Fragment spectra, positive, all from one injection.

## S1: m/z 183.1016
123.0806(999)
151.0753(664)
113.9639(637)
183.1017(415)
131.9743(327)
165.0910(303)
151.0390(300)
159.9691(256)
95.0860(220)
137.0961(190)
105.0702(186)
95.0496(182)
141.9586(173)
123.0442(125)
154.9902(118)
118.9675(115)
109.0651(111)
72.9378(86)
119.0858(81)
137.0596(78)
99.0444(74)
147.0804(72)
Assigned ions: 151.0753 C9H11O2+, 123.0806 C8H11O+. The ion is C10H15O3+. Confidence 0.98. RT = 4.0 min

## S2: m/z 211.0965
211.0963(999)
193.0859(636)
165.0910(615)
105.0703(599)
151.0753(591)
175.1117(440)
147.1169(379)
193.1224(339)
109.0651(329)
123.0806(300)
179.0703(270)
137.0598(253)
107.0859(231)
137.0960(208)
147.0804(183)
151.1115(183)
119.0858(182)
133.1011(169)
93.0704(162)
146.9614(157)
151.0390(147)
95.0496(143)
Assigned ions: 193.0859 C11H13O3+, 165.0910 C10H13O2+, 105.0703 C8H9+. Precursor ion composition C11H15O4+; no structure assigned. RT = 4.0 min

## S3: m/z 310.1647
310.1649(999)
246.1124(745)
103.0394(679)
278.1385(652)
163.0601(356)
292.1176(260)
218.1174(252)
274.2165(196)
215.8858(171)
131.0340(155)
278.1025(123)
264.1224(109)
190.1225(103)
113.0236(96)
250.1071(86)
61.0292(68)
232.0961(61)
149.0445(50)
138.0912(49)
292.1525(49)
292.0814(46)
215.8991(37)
Assigned ions: 246.1124 C14H16NO3+, 103.0394 C4H7O3+. The ion is C16H24NO5+. Confidence 0.98. RT = 4.1 min

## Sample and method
Study organism: Synechococcus and Environmental
Acquired on: Q-Exactive HF
Preparation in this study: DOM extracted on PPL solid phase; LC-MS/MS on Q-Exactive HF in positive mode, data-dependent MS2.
Study design: An interlaboratory comparison of dissolved organic matter (DOM) samples analysed by LC-MS/MS in one lab. Samples include environmental and Synechococcus-derived DOM extracts, with dilution or mixing series, plus blanks and a QC mix.
Sample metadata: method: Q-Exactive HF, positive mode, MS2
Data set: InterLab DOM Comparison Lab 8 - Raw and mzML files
Tags: InterLab DOM Samples
Accession: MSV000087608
